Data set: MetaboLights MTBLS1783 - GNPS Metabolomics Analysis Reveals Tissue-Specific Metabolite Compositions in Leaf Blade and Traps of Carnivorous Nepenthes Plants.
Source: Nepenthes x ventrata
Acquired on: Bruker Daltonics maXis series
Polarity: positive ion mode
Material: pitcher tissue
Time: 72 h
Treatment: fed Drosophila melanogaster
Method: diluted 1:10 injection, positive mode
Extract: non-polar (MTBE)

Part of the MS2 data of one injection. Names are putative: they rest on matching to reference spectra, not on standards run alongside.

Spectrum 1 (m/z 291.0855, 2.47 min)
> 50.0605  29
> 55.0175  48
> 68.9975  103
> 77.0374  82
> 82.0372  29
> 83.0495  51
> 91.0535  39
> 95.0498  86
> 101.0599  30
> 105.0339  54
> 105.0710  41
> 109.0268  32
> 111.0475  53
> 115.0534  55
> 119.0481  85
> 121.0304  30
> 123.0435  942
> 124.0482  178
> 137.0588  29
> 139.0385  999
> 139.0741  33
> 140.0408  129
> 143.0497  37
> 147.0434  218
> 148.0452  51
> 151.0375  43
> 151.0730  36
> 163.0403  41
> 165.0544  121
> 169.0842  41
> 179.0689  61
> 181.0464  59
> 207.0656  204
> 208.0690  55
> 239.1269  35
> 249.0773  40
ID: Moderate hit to epicatechin, Oc1cc(O)c2c(c1)OC(c1ccc(O)c(O)c1)C(O)C2; C15H14O6 as [M+H]+. The formula is firmer than the structure. Ambiguous: 3`,4,4`,5,7-Pentahydroxyflavan (Oc1cc(O)c2c(c1)OC(c1ccc(O)c(O)c1)CC2O) fits too.
Fragment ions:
- 77.0374 C6H5+
- 83.0495 C5H7O+
- 91.0535 C7H7+
- 95.0498 C6H7O+
- 115.0534 C9H7+
- 119.0481 C8H7O+
- 123.0435 C7H7O2+
- 139.0385 C7H7O3+
- 143.0497 C10H7O+
- 147.0434 C9H7O2+
- 165.0544 C9H9O3+
- 179.0689 C10H11O3+
- 207.0656 C11H11O4+ loss of C4H4O2

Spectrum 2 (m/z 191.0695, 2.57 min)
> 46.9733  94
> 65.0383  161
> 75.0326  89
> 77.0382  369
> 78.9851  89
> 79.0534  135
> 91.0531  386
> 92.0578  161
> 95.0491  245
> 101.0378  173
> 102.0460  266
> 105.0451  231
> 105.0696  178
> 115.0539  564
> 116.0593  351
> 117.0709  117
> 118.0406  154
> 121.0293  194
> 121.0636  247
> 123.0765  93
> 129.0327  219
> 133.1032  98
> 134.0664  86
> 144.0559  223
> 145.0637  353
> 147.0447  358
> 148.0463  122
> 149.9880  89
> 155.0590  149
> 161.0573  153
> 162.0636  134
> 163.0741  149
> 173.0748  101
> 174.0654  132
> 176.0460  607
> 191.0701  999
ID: Ion formula C11H11O3+; adduct and structure open.
Fragment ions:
- 65.0383 C5H5+
- 77.0382 C6H5+
- 79.0534 C6H7+
- 91.0531 C7H7+
- 95.0491 C6H7O+ loss of C5H4O2
- 101.0378 C8H5+ loss of C3H6O3
- 102.0460 C8H6+•
- 105.0696 C8H9+ loss of C3H2O3
- 115.0539 C9H7+ loss of C2H4O3
- 118.0406 C8H6O+•
- 121.0636 C8H9O+ loss of C3H2O2
- 129.0327 C9H5O+ loss of C2H6O2
- 144.0559 C10H8O+•
- 145.0637 C10H9O+ loss of CH2O2
- 163.0741 C10H11O2+ loss of CO
- 176.0460 C10H8O3+•
- 191.0701 C11H11O3+ precursor

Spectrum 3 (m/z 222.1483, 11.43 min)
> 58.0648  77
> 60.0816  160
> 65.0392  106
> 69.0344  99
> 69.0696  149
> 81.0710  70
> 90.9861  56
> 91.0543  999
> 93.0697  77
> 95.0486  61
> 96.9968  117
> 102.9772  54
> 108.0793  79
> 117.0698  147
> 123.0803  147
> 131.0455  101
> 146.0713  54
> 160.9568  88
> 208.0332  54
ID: Ion formula C13H20NO2+; adduct and structure open.
Fragment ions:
- 58.0648 C3H8N+
- 60.0816 C3H10N+
- 65.0392 C5H5+
- 69.0696 C5H9+
- 91.0543 C7H7+
- 93.0697 C7H9+
- 95.0486 C6H7O+
- 117.0698 C9H9+
- 123.0803 C8H11O+ loss of C5H9NO

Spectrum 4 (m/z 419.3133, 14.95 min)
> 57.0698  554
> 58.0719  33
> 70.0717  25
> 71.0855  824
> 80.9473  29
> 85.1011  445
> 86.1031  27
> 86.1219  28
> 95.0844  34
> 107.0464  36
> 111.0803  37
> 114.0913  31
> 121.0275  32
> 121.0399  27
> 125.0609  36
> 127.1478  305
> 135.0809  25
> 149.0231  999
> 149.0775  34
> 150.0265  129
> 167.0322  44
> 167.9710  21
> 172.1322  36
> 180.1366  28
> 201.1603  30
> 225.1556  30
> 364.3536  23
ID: Formula only (level 4): C26H42O4, [M+H]+.
Fragment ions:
- 57.0698 C4H9+
- 71.0855 C5H11+
- 85.1011 C6H13+
- 127.1478 C9H19+
- 149.0231 C8H5O3+

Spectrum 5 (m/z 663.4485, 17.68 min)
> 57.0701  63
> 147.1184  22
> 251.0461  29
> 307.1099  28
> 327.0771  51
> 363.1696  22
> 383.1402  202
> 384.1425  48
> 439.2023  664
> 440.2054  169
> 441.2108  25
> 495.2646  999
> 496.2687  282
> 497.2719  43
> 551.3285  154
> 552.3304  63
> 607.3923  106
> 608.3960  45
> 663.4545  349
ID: [M+H]+, C42H63O4P, CC(C)(C)c1ccc(OP(=O)(Oc2ccc(C(C)(C)C)cc2C(C)(C)C)Oc2ccc(C(C)(C)C)cc2C(C)(C)C)c(C(C)(C)C)c1, Tris(2,4-di-tert-butylphenyl)phosphate [level 2].
Fragment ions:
- 327.0771 C18H16O4P+
- 383.1402 C22H24O4P+
- 439.2023 C26H32O4P+
- 495.2646 C30H40O4P+
- 551.3285 C34H48O4P+
- 607.3923 C38H56O4P+ loss of C4H8
- 663.4545 C42H64O4P+ precursor

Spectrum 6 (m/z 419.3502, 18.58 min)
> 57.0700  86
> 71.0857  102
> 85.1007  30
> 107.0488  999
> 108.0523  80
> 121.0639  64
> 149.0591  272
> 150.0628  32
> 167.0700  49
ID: Ion formula C27H47O3+; adduct and structure open. Likely class: Fatty Acyls.
Fragment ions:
- 57.0700 C4H9+
- 71.0857 C5H11+
- 107.0488 C7H7O+
- 121.0639 C8H9O+
- 149.0591 C9H9O2+
- 167.0700 C9H11O3+

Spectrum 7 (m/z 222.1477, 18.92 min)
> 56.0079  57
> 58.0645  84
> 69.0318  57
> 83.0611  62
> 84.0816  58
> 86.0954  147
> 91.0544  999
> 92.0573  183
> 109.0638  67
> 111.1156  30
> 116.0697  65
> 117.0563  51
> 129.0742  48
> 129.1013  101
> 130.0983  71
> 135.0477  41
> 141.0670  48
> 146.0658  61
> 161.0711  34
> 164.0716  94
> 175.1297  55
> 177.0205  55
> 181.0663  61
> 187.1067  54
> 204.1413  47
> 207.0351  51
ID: Ion formula C13H20NO2+; adduct and structure open.
Fragment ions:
- 58.0645 C3H8N+
- 86.0954 C5H12N+
- 91.0544 C7H7+
- 109.0638 C7H9O+
- 116.0697 C5H10NO2+

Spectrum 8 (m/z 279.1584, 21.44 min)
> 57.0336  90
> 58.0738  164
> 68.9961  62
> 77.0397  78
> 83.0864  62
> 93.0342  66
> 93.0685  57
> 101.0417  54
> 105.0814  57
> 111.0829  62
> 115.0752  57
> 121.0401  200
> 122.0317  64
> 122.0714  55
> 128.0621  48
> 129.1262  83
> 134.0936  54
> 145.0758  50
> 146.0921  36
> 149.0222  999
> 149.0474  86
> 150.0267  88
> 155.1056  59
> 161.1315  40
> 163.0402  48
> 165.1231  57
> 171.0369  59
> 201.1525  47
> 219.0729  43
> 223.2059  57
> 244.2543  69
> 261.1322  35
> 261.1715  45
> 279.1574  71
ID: Ion C16H23O4+, likely [M+H]+ of C16H22O4; structure open. Likely class: Benzene and substituted derivatives.
Fragment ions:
- 57.0336 C3H5O+
- 68.9961 C3HO2+
- 93.0342 C6H5O+
- 115.0752 C6H11O2+
- 129.1262 C8H17O+
- 149.0222 C8H5O3+
- 155.1056 C9H15O2+
- 279.1574 C16H23O4+ precursor
Ranked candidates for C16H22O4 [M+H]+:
- Dibutyl phthalate, CCCCOC(=O)c1ccccc1C(=O)OCCCC (10%)
- Diisobutyl phthalate, CC(C)COC(=O)c1ccccc1C(=O)OCC(C)C (3%)
- other (87%)

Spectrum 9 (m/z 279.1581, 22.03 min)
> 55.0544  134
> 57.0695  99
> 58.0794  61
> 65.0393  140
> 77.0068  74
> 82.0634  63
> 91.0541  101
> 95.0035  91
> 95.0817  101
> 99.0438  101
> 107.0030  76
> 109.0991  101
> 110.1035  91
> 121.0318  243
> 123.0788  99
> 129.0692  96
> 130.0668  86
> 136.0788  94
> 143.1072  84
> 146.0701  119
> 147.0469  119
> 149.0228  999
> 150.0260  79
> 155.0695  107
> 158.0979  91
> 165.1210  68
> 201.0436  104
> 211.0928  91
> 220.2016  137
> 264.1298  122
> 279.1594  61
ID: Ion C16H23O4+, likely [M+H]+ of C16H22O4; structure open.
Fragment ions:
- 55.0544 C4H7+
- 57.0695 C4H9+
- 65.0393 C5H5+
- 91.0541 C7H7+
- 99.0438 C5H7O2+
- 129.0692 C10H9+
- 143.1072 C8H15O2+
- 149.0228 C8H5O3+
- 155.0695 C8H11O3+
- 279.1594 C16H23O4+ precursor
Ranked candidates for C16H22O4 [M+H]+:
- Dibutyl phthalate, CCCCOC(=O)c1ccccc1C(=O)OCCCC (26%)
- Octyl hydrogen phthalate, CCCCCCCCOC(=O)c1ccccc1C(=O)O (23%)
- Diisobutyl phthalate, CC(C)COC(=O)c1ccccc1C(=O)OCC(C)C (10%)
- Butyl isobutyl phthalate, CCCCOC(=O)c1ccccc1C(=O)OCC(C)C (5%)
- 2-(2-methylheptoxycarbonyl)benzoic acid, CCCCCC(C)COC(=O)c1ccccc1C(=O)O (5%)
- other (31%)

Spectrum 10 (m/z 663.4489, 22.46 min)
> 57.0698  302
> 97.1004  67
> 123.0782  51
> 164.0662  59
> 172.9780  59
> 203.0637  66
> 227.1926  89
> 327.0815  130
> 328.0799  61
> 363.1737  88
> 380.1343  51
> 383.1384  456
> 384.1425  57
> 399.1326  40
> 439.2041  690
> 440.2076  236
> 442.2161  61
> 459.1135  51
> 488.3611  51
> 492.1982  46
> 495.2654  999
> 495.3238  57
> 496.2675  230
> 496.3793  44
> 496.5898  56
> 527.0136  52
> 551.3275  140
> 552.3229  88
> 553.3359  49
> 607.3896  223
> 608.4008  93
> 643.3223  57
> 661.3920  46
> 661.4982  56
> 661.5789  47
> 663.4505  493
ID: Tentative: Tris(2,4-di-tert-butylphenyl)phosphate (C42H63O4P, [M+H]+), CC(C)(C)c1ccc(OP(=O)(Oc2ccc(C(C)(C)C)cc2C(C)(C)C)Oc2ccc(C(C)(C)C)cc2C(C)(C)C)c(C(C)(C)C)c1, or a close isomer. Belongs to Organic phosphoric acids and derivatives.
Fragment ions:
- 383.1384 C22H24O4P+
- 439.2041 C26H32O4P+
- 495.2654 C30H40O4P+
- 551.3275 C34H48O4P+
- 607.3896 C38H56O4P+ loss of C4H8
- 663.4505 C42H64O4P+ precursor

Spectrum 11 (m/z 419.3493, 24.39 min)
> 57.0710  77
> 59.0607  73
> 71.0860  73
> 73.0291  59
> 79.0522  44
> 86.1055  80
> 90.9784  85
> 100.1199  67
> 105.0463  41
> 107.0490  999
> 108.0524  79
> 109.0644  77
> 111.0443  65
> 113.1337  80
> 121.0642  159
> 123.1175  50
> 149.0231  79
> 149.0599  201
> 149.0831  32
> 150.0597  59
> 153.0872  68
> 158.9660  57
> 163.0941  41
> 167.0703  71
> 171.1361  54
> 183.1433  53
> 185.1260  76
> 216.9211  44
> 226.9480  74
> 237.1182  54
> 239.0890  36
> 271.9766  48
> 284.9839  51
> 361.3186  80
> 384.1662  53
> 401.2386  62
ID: Ion C27H47O3+, likely [M+H]+ of C27H46O3; structure open.
Fragment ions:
- 71.0860 C5H11+
- 73.0291 C3H5O2+
- 107.0490 C7H7O+
- 109.0644 C7H9O+
- 111.0443 C6H7O2+
- 121.0642 C8H9O+
- 123.1175 C9H15+
- 149.0599 C9H9O2+
- 167.0703 C9H11O3+
Ranked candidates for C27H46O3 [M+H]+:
- octadecyl 3-(4-hydroxyphenyl)propanoate, CCCCCCCCCCCCCCCCCCOC(=O)CCc1ccc(O)cc1 (33%)
- 3-(4-octadecoxyphenyl)propanoic acid, CCCCCCCCCCCCCCCCCCOc1ccc(CCC(=O)O)cc1 (4%)
- other (63%)

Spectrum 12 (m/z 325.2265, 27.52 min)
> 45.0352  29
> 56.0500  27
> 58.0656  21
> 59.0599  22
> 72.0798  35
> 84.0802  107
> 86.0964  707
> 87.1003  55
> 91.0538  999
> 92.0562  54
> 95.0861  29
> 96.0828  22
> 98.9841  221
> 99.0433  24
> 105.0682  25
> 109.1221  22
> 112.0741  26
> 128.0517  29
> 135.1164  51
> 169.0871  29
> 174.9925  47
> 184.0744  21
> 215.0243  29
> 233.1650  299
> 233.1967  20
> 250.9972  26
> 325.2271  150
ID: Formula C21H29N2O, ion [M]+. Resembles Denatonium (CC[N+](CC)(CC(=O)Nc1c(C)cccc1C)Cc1ccccc1) but not peak for peak; possibly an isomer.
Fragment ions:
- 56.0500 C3H6N+
- 58.0656 C3H8N+
- 84.0802 C5H10N+
- 86.0964 C5H12N+
- 91.0538 C7H7+
- 233.1650 C14H21N2O+ loss of C7H8
- 325.2271 C21H29N2O+ precursor
